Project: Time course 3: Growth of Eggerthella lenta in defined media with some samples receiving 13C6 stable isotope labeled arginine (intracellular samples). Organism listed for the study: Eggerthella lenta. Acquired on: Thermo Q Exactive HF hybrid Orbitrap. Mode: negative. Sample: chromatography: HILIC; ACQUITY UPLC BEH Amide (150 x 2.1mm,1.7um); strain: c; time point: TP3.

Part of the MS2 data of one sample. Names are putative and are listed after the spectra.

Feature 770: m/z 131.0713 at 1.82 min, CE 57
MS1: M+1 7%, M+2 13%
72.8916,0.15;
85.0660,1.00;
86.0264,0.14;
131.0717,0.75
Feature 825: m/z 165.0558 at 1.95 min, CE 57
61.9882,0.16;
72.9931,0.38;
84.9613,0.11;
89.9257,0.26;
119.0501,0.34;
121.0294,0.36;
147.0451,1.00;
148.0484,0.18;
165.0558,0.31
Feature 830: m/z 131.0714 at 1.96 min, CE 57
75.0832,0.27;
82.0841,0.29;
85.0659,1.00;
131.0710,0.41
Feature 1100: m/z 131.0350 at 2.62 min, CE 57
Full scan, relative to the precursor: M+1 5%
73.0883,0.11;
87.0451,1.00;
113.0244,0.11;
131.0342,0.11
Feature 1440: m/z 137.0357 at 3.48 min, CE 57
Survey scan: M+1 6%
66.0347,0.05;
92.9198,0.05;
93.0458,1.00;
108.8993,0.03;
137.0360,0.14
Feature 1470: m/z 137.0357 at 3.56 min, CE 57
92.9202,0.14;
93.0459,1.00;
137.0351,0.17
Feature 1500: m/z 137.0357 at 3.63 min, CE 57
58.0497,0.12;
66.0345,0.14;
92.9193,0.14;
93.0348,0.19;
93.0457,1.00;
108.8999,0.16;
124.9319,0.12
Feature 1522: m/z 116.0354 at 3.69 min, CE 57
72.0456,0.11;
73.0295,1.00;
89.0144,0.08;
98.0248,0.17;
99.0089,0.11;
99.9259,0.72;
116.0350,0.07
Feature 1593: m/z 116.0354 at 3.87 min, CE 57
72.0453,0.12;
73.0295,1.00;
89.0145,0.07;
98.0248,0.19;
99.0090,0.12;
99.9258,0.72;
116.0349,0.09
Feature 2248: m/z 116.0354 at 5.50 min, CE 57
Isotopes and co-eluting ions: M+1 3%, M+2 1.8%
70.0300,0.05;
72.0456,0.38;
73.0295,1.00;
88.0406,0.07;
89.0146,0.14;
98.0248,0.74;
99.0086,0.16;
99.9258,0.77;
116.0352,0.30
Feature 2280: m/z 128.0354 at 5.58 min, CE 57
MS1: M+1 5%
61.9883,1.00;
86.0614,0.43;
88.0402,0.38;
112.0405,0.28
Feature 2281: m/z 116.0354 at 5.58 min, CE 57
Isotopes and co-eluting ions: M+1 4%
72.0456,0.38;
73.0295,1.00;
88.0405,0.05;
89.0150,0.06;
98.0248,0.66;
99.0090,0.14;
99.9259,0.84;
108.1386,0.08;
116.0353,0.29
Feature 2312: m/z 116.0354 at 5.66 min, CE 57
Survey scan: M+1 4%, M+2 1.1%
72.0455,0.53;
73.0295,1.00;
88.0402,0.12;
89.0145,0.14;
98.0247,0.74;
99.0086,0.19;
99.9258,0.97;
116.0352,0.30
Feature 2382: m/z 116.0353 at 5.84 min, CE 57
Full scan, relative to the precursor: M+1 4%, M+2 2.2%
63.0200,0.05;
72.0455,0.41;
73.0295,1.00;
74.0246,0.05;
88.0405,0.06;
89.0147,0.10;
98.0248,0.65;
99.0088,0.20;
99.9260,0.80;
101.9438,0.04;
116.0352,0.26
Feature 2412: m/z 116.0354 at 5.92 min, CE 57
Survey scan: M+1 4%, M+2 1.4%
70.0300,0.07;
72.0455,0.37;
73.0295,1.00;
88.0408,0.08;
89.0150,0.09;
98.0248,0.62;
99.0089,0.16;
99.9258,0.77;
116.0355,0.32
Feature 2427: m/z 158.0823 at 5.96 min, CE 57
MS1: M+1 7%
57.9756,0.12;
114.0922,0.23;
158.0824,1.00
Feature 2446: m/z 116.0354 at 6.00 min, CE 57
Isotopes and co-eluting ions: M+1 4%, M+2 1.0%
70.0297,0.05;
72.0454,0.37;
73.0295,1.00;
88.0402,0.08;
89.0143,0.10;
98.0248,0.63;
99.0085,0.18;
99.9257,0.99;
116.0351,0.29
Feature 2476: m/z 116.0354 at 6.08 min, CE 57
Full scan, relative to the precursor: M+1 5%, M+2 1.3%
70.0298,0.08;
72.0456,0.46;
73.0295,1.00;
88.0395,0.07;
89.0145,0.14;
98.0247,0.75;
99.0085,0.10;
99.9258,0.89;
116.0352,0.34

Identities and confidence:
770 (131.0713): Composition C6H11O3-; not identified further. Confidence 1.00.
Peak assignments: 85.0660 C5H9O- loss of CH2O2; 131.0717 C6H11O3- precursor
825 (165.0558): Composition C9H9O3-; not identified further. Confidence 1.00.
Peak assignments: 72.9931 C2HO3- loss of C7H8; 119.0501 C8H7O- loss of CH2O2; 121.0294 C7H5O2- loss of C2H4O; 147.0451 C9H7O2- loss of H2O; 165.0558 C9H9O3- precursor
830 (131.0714): Composition C6H11O3-; not identified further.
Peak assignments: 85.0659 C5H9O- loss of CH2O2; 131.0710 C6H11O3- precursor
1100 (131.0350): Ion C5H7O4-, likely [M-H]- of C5H8O4; structure open.
Peak assignments: 87.0451 C4H7O2- loss of CO2; 113.0244 C5H5O3- loss of H2O; 131.0342 C5H7O4- precursor
Possible structures for C5H8O4 [M-H]- (probability): Glutaric acid, O=C(O)CCCC(=O)O (0.07); 2-hydroxy-2-methyl-3-oxobutanoic acid, CC(=O)C(C)(O)C(=O)O (0.07); 2,3-dihydroxycyclobutane-1-carboxylic acid, O=C(O)C1CC(O)C1O (0.07); something else (0.79)
1440 (137.0357): Ion C6H5N2O2-, likely [M-H]- of C6H6N2O2; structure open. Confidence 0.98.
Peak assignments: 66.0347 C4H4N- loss of C2HNO2; 93.0458 C5H5N2- loss of CO2; 137.0360 C6H5N2O2- precursor
Possible structures for C6H6N2O2 [M-H]- (probability): Urocanic acid, O=C(O)C=Cc1cnc[nH]1 (0.12); 2-aminonicotinic acid, Nc1ncccc1C(=O)O (0.06); 2-(2H-pyrimidin-5-ylidene)acetic acid, O=C(O)C=C1C=NCN=C1 (0.05); 1H-1,4-diazepine-2-carboxylic acid, O=C(O)C1=CN=CC=CN1 (0.04); something else (0.73)
1470 (137.0357): Ion C6H5N2O2-, likely [M-H]- of C6H6N2O2; structure open.
Peak assignments: 93.0459 C5H5N2- loss of CO2; 137.0351 C6H5N2O2- precursor
Possible structures for C6H6N2O2 [M-H]- (probability): Urocanic acid, O=C(O)C=Cc1cnc[nH]1 (0.17); 1H-1,3-diazepine-7-carboxylic acid, O=C(O)C1=CC=CN=CN1 (0.04); 2-aminonicotinic acid, Nc1ncccc1C(=O)O (0.03); something else (0.76)
1500 (137.0357): Ion C6H5N2O2-, likely [M-H]- of C6H6N2O2; structure open.
Peak assignments: 66.0345 C4H4N- loss of C2HNO2; 93.0457 C5H5N2- loss of CO2
Possible structures for C6H6N2O2 [M-H]- (probability): Urocanic acid, O=C(O)C=Cc1cnc[nH]1 (0.11); 2-aminonicotinic acid, Nc1ncccc1C(=O)O (0.08); something else (0.81)
1522 (116.0354): Composition C4H6NO3-; not identified further.
Peak assignments: 72.0456 C3H6NO- loss of CO2; 73.0295 C3H5O2- loss of HNCO; 98.0248 C4H4NO2- loss of H2O; 99.0089 C4H3O3- loss of NH3; 116.0350 C4H6NO3- precursor
1593 (116.0354): Composition C4H6NO3-; not identified further.
Peak assignments: 72.0453 C3H6NO- loss of CO2; 73.0295 C3H5O2- loss of HNCO; 98.0248 C4H4NO2- loss of H2O; 99.0090 C4H3O3- loss of NH3; 116.0349 C4H6NO3- precursor
2248 (116.0354): Composition C4H6NO3-; not identified further.
Peak assignments: 70.0300 C3H4NO- loss of CH2O2; 72.0456 C3H6NO- loss of CO2; 73.0295 C3H5O2- loss of HNCO; 88.0406 C3H6NO2- loss of CO; 98.0248 C4H4NO2- loss of H2O; 99.0086 C4H3O3- loss of NH3; 116.0352 C4H6NO3- precursor
2280 (128.0354): Composition C5H6NO3-; not identified further.
2281 (116.0354): Composition C4H6NO3-; not identified further. Confidence 1.00.
Peak assignments: 72.0456 C3H6NO- loss of CO2; 73.0295 C3H5O2- loss of HNCO; 88.0405 C3H6NO2- loss of CO; 98.0248 C4H4NO2- loss of H2O; 99.0090 C4H3O3- loss of NH3; 116.0353 C4H6NO3- precursor
2312 (116.0354): Composition C4H6NO3-; not identified further.
Peak assignments: 72.0455 C3H6NO- loss of CO2; 73.0295 C3H5O2- loss of HNCO; 88.0402 C3H6NO2- loss of CO; 98.0247 C4H4NO2- loss of H2O; 99.0086 C4H3O3- loss of NH3; 116.0352 C4H6NO3- precursor
2382 (116.0353): Composition C4H6NO3-; not identified further.
Peak assignments: 72.0455 C3H6NO- loss of CO2; 73.0295 C3H5O2- loss of HNCO; 74.0246 C2H4NO2- loss of C2H2O; 88.0405 C3H6NO2- loss of CO; 98.0248 C4H4NO2- loss of H2O; 99.0088 C4H3O3- loss of NH3; 116.0352 C4H6NO3- precursor
2412 (116.0354): Composition C4H6NO3-; not identified further.
Peak assignments: 70.0300 C3H4NO- loss of CH2O2; 72.0455 C3H6NO- loss of CO2; 73.0295 C3H5O2- loss of HNCO; 88.0408 C3H6NO2- loss of CO; 98.0248 C4H4NO2- loss of H2O; 99.0089 C4H3O3- loss of NH3; 116.0355 C4H6NO3- precursor
2427 (158.0823): Ion C7H12NO3-, likely [M-H]- of C7H13NO3; structure open. Confidence 0.98.
Peak assignments: 114.0922 C6H12NO- loss of CO2; 158.0824 C7H12NO3- precursor
Possible structures for C7H13NO3 [M-H]- (probability): 3-amino-5-methyl-2-oxohexanoic acid, CC(C)CC(N)C(=O)C(=O)O (0.09); 2-(2-methylbutylamino)-2-oxoacetic acid, CCC(C)CNC(=O)C(=O)O (0.08); 2-(2,2-dimethylpropanoylamino)acetic acid, CC(C)(C)C(=O)NCC(=O)O (0.06); something else (0.77)
2446 (116.0354): Composition C4H6NO3-; not identified further.
Peak assignments: 70.0297 C3H4NO- loss of CH2O2; 72.0454 C3H6NO- loss of CO2; 73.0295 C3H5O2- loss of HNCO; 88.0402 C3H6NO2- loss of CO; 98.0248 C4H4NO2- loss of H2O; 99.0085 C4H3O3- loss of NH3; 116.0351 C4H6NO3- precursor
2476 (116.0354): Composition C4H6NO3-; not identified further. Confidence 1.00.
Peak assignments: 70.0298 C3H4NO- loss of CH2O2; 72.0456 C3H6NO- loss of CO2; 73.0295 C3H5O2- loss of HNCO; 88.0395 C3H6NO2- loss of CO; 98.0247 C4H4NO2- loss of H2O; 99.0085 C4H3O3- loss of NH3; 116.0352 C4H6NO3- precursor
